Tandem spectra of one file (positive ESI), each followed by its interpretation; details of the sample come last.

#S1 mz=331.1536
> 95.0496:20 C6H7O+
> 99.0445:14 C5H7O2+
> 109.0651:17 C7H9O+
> 137.0597:99 C8H9O2+
> 149.0596:29 C9H9O2+
> 151.0753:100 C9H11O2+
> 152.0808:14
> 163.0752:27 C10H11O2+
> 167.0704:44 C9H11O3+
> 189.0909:33 C12H13O2+
> 195.0806:17 C14H11O+
> 227.1065:36 C15H15O2+
> 253.0895:18
> 253.1260:18
> 255.1015:35 C16H15O3+ (C3H8O2 lost)
> 285.1115:20 C17H17O4+ (C2H6O lost)
> 287.1274:40 C17H19O4+ (C2H4O lost)
> 331.1567:25 C19H23O5+ (precursor)
Identity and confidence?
C19H23O5+; most likely C19H22O5 as [M+H]+. No structure assigned. (p = 0.95). tR 185 s.

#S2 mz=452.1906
> 85.0280:7 C4H5O2+
> 213.0907:43 C14H13O2+
> 214.0941:7
> 255.1012:100 C16H15O3+
> 256.1046:21
Which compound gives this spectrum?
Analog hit: a known compound | COc1c(CCC(=O)O)cccc1OC1OC(CO)C(O)C(O)C1O | [M+NH4]+ | delta +76.0313 | +C6H4. (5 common, 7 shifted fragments) So [M+NH4]+ of C22H26O9. The link is tentative. tR 181 s.

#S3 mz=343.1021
> 81.0340:6 C5H5O+
> 85.0289:4
> 109.0287:3
> 131.0492:3
> 133.0647:4 C9H9O+
> 137.0597:20 C8H9O2+
> 140.0467:7
> 155.0702:6 C8H11O3+
> 163.0752:11 C10H11O2+
> 181.0494:100 C9H9O4+
> 182.0528:12
> 199.0598:4
> 325.0912:6 C15H17O8+ (H2O lost)
Best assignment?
Ion formula C15H19O9+; adduct and structure open. (p = 1.00). tR 178 s.

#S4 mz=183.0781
> 95.0496:6 C6H7O+ (H9O3P lost)
> 97.0652:3
> 98.9845:100 H4O4P+ (C6H12 lost)
> 123.0442:7
> 123.0805:4
> 125.0598:4
> 127.0155:42 C2H8O4P+ (C4H8 lost)
> 155.0466:15 C4H12O4P+ (C2H4 lost)
> 165.0909:4
What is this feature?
Triethyl phosphate, CCOP(=O)(OCC)OCC; C6H15O4P, [M+H]+. No standard was run. Class: Organic phosphoric acids and derivatives. (p = 0.96). tR 169 s.
Chance of each structure for C6H15O4P [M+H]+: Triethyl phosphate, CCOP(=O)(OCC)OCC, p=0.96; not listed, p=0.04

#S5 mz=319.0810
> 99.0444:12 C5H7O2+
> 107.0495:5 C7H7O+
> 119.0492:3
> 123.0442:16 C7H7O2+
> 147.0440:19 C9H7O2+
> 165.0545:13 C9H9O3+
> 167.0338:100 C8H7O4+
> 168.0370:12
> 179.0339:3
> 283.1536:4
What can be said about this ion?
C16H15O7+; most likely C16H14O7 as [M+H]+. No structure assigned. Class: Flavonoids. (p = 0.99). tR 168 s.
Chance of each structure for C16H14O7 [M+H]+: O=Cc1c(O)cc(O)c2c1OC(c1ccc(O)c(O)c1)C(O)C2, p=0.09; O=Cc1c(O)cc2c(c1O)CC(O)C(c1ccc(O)c(O)c1)O2, p=0.08; not listed, p=0.83

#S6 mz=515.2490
> 85.0289:11 C4H5O2+
> 89.0601:5
> 103.0393:15
> 107.0858:17 C8H11+
> 121.1012:7
> 127.0390:21
> 133.1012:89
> 134.1045:10
> 135.0804:8
> 137.0960:41 C9H13O+
> 145.0494:14 C6H9O4+
> 149.1325:11 C11H17+
> 151.0388:16
> 163.0600:10
> 173.1324:7 C13H17+
> 191.1429:100 C13H19O+
> 192.1462:18
> 209.1533:15 C13H21O2+
Best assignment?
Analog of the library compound (CC1=C(C=CC(C)OC2OC(CO)C(O)C(O)C2OC2OCC(O)(CO)C2O)C(C)(C)CC(=O)C1); mass difference +12.0000, +C. 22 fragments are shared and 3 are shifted. Formula C25H38O11, [M+H]+. The link is tentative. tR 180 s.

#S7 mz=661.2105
> 149.0596:6 C9H9O2+
> 151.0389:16 C8H7O3+
> 155.0703:4
> 177.0546:35 C10H9O3+
> 178.0578:4
> 181.0494:100 C9H9O4+
> 182.0528:12
> 199.0600:6 C9H11O5+
> 273.1118:6 C16H17O4+
> 301.1067:7 C17H17O5+
> 325.0917:6 C15H17O8+
Best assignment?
Ion formula C32H37O15+; adduct and structure open. (p = 0.98). tR 172 s.

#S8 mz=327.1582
> 99.0444:4 C5H7O2+
> 103.0545:5 C8H7+
> 105.0702:5 C8H9+
> 121.0649:7 C8H9O+
> 125.0961:5
> 131.0491:16 C9H7O+
> 133.0648:40 C9H9O+
> 134.0680:4
> 135.0804:9
> 137.0596:100 C8H9O2+
> 138.0629:9
> 145.0647:8 C10H9O+
> 151.0752:16 C9H11O2+
> 163.0752:75 C10H11O2+
> 164.0786:9
> 263.1062:5 C18H15O2+ (C2H8O2 lost)
> 295.1325:13 C19H19O3+ (CH4O lost)
> 327.1558:9 C20H23O4+ (precursor)
Annotation?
Ion formula C20H23O4+; adduct and structure open. (p = 1.00). tR 177 s.
Chance of each structure: Secoisolariciresinol, COc1cc(CC(CO)C(CO)Cc2ccc(O)c(OC)c2)ccc1O as [M+H-2H2O]+, p=0.30; COc1ccc2c(c1)CC(C1COc3ccc(OC)cc3C1)CO2 as [M+H]+, p=0.03; not listed, p=0.67

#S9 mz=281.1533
> 95.0496:3
> 99.0444:9 C5H7O2+
> 107.0494:100 C7H7O+
> 108.0527:9
> 121.0649:7 C8H9O+
> 123.0805:3
> 125.0598:4
> 133.0648:60 C9H9O+
> 134.0681:7
> 145.0647:5 C10H9O+
> 147.0803:36 C10H11O+
> 148.0836:4
> 161.0959:16 C11H13O+
> 165.0907:5 C10H13O2+
> 183.1015:3
> 187.1116:39 C13H15O+ (C6H6O lost)
> 188.1149:6
> 281.1538:9 C19H21O2+ (precursor)
Annotation?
Ion formula C19H21O2+; adduct and structure open. (p = 0.98). tR 171 s.

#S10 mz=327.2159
> 81.0705:29 C6H9+
> 83.0497:34 C5H7O+
> 85.0653:31 C5H9O+
> 93.0703:68 C7H9+
> 95.0496:40 C6H7O+
> 95.0860:32 C7H11+
> 99.0444:58 C5H7O2+
> 105.0702:30 C8H9+
> 107.0858:100 C8H11+
> 109.0651:62 C7H9O+
> 121.1013:25
> 123.0806:31
> 125.0962:98
> 133.0648:34 C9H9O+
> 133.1012:33
> 137.0597:89 C8H9O2+
> 143.1066:29 C8H15O2+
> 163.0752:67 C10H11O2+
What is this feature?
C18H31O5+; most likely C18H30O5 as [M+H]+. No structure assigned. (p = 0.95). tR 180 s.

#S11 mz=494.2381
> 107.0494:100 C7H7O+
> 108.0527:8
> 133.0647:66 C9H9O+
> 134.0680:7
> 149.0596:8 C9H9O2+
> 165.0908:3 C10H13O2+
> 177.0908:11 C11H13O2+
> 191.1064:13 C12H15O2+
> 297.1480:18 C19H21O3+
> 298.1516:4
> 315.1584:4 C19H23O4+
Best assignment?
1,7-bis(4-hydroxyphenyl)-5-[(2R,3R,4S,5S,6R)-3,4,5-trihydroxy-6-(hydroxymethyl)oxan-2-yl]oxyheptan-3-one, C25H32O9, [M+NH4]+, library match (level 2). SMILES O=C(CCc1ccc(O)cc1)CC(CCc1ccc(O)cc1)OC1OC(CO)C(O)C(O)C1O A positional isomer or stereoisomer could give the same spectrum. Belongs to Phenylpropanoids and polyketides / Diarylheptanoids. tR 176 s.

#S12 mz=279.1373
> 81.0704:8 C6H9+
> 87.0445:11 C4H7O2+
> 107.0494:11 C7H7O+
> 109.0650:7 C7H9O+
> 131.0492:9 C9H7O+
> 135.0804:6
> 197.0596:7 C13H9O2+ (C6H10 lost)
> 199.0751:17 C13H11O2+ (C6H8 lost)
> 211.0750:32 C14H11O2+ (C5H8 lost)
> 223.0752:29 C15H11O2+ (C4H8 lost)
> 225.0907:41 C15H13O2+ (C4H6 lost)
> 226.0940:8
> 233.0962:6 C17H13O+ (C2H6O lost)
> 237.0908:40 C16H13O2+ (C3H6 lost)
> 238.0952:13
> 251.1061:17 C17H15O2+ (C2H4 lost)
> 261.1273:18 C19H17O+ (H2O lost)
> 279.1373:100 C19H19O2+ (precursor)
Best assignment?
Ion formula C19H19O2+; adduct and structure open. (p = 1.00). tR 180 s.

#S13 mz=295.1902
> 93.0703:19 C7H9+
> 95.0859:30 C7H11+
> 99.0444:27 C5H7O2+
> 99.0808:14 C6H11O+
> 107.0494:49 C7H7O+
> 107.0858:23 C8H11+
> 109.0650:24 C7H9O+
> 111.0807:17 C7H11O+
> 119.0857:18 C9H11+
> 123.0806:20
> 125.0962:23
> 133.0648:100 C9H9O+
> 135.0804:31
> 137.0960:19 C9H13O+
> 149.0960:16
> 153.0909:21
> 159.1168:23 C12H15+
> 201.1274:14 C14H17O+ (C3H10O3 lost)
Annotation?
C17H27O4+; most likely C17H26O4 as [M+H]+. No structure assigned. (p = 0.98). tR 169 s.

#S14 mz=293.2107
> 93.0703:42 C7H9+
> 95.0859:50 C7H11+
> 99.0444:100 C5H7O2+
> 107.0858:56 C8H11+
> 109.0650:47 C7H9O+
> 109.1014:41 C8H13+
> 123.0805:60
> 125.0961:60
> 127.1117:55 C8H15O+
> 133.1012:40
> 135.0804:54
> 147.1167:44 C11H15+
> 153.0908:81
> 155.1065:39 C9H15O2+
> 193.1221:44 C12H17O2+
> 197.0119:61
> 211.1325:53 C12H19O3+ (C6H10 lost)
> 267.0535:39
Annotation?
Ion formula C18H29O3+; adduct and structure open. (p = 1.00). tR 181 s.

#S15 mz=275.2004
> 93.0703:18 C7H9+
> 95.0859:18 C7H11+
> 99.0444:24 C5H7O2+
> 107.0859:22 C8H11+
> 109.1015:31 C8H13+
> 119.0857:20 C9H11+
> 121.0286:100 C7H5O2+
> 123.0442:20 C7H7O2+
> 123.0806:24
> 125.0598:20 C7H9O2+
> 133.1012:18
> 135.0804:39
> 135.1185:19
> 147.1168:23 C11H15+
> 149.0961:37
> 217.0858:35
> 231.1015:28
> 259.0961:33
Identity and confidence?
C18H27O2+; most likely C18H26O2 as [M+H]+. No structure assigned. (p = 0.97). tR 182 s.

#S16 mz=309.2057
> 85.0653:59 C5H9O+
> 93.0703:58 C7H9+
> 95.0859:55 C7H11+
> 99.0444:100 C5H7O2+
> 107.0858:79 C8H11+
> 109.0650:78 C7H9O+
> 117.0912:64 C6H13O2+
> 121.1013:76
> 123.0805:91
> 125.0961:94
> 127.0754:49 C7H11O2+
> 127.1118:48 C8H15O+
> 133.1012:48
> 149.0960:49
> 153.0908:48
> 163.1115:50 C11H15O+
> 209.1204:48
> 291.2000:48
Annotation?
Ion formula C18H29O4+; adduct and structure open. (p = 1.00). tR 176 s.

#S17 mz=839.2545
> 81.0340:5 C5H5O+
> 107.0495:24 C7H7O+
> 125.0599:3
> 133.0648:18 C9H9O+
> 137.0598:6 C8H9O2+
> 151.0389:60 C8H7O3+
> 152.0423:6
> 169.0495:8 C8H9O4+
> 181.0494:100 C9H9O4+
> 182.0529:9
> 185.0810:5 C9H13O4+
> 199.0600:5 C9H11O5+
> 275.0912:11 C15H15O5+
> 295.0808:5 C14H15O7+
> 297.1483:4
> 313.0918:3
> 325.0911:3
Annotation?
Ion formula C38H47O21+; adduct and structure open. Class: Tannins. (p = 0.94). tR 175 s.

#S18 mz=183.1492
> 83.0497:4
> 85.0653:10 C5H9O+ (C5H10N2 lost)
> 100.0760:37 C5H10NO+ (C5H9N lost)
> 156.1382:100 C9H18NO+ (HCN lost)
> 157.1417:13
> 183.1490:14 C10H19N2O+ (precursor)
What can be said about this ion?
C10H19N2O+; most likely C10H18N2O as [M+H]+. No structure assigned. (p = 0.99). tR 178 s.

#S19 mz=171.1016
> 79.0548:19 C6H7+ (C3H8O3 lost)
> 81.0704:20 C6H9+ (C3H6O3 lost)
> 83.0497:7 C5H7O+ (C4H8O2 lost)
> 83.0860:56 C6H11+ (C3H4O3 lost)
> 84.0893:4
> 93.0703:8 C7H9+ (C2H6O3 lost)
> 95.0859:7 C7H11+ (C2H4O3 lost)
> 97.1015:100 C7H13+ (C2H2O3 lost)
> 98.1048:9
> 107.0858:26 C8H11+ (CH2O2 + H2O lost)
> 109.1014:5 C8H13+ (CH2O3 lost)
> 111.0807:5 C7H11O+ (C2H4O2 lost)
> 125.0961:32
> 126.0995:4
> 130.1226:3
> 135.0803:4
> 153.0909:4
> 155.1065:9
Annotation?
Ion formula C9H15O3+; adduct and structure open. (p = 1.00). tR 169 s.

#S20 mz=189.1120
> 81.0704:10 C6H9+
> 83.0861:30 C6H11+
> 93.0703:8 C7H9+ (C2H8O4 lost)
> 97.1016:100 C7H13+ (C2H4O4 lost)
> 98.1049:8
> 105.0702:10 C8H9+ (CH8O4 lost)
> 107.0858:26 C8H11+ (CH6O4 lost)
> 119.0857:8
> 125.0962:99
> 126.0994:11
> 131.0856:13
> 133.0648:10
> 133.1012:32
> 135.0804:14
> 145.1011:13
> 147.0803:9
> 173.1323:9
> 189.1118:43 C9H17O4+ (precursor)
Which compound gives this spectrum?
C9H17O4+; most likely C9H16O4 as [M+H]+. No structure assigned. (p = 0.92). tR 171 s.
Chance of each structure for C9H16O4 [M+H]+: Azelaic acid, O=C(O)CCCCCCCC(=O)O, p=0.48; 3-ethylheptanedioic acid, CCC(CCCC(=O)O)CC(=O)O, p=0.03; 3,4-dimethylheptanedioic acid, CC(CCC(=O)O)C(C)CC(=O)O, p=0.03; not listed, p=0.46

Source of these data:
Listed for the study as a whole: Homo sapiens, environmental samples
Instrument: Orbitrap (Q-Exactive)
Preparation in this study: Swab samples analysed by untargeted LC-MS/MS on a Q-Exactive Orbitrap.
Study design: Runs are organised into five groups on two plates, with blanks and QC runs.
Material: swab
MassIVE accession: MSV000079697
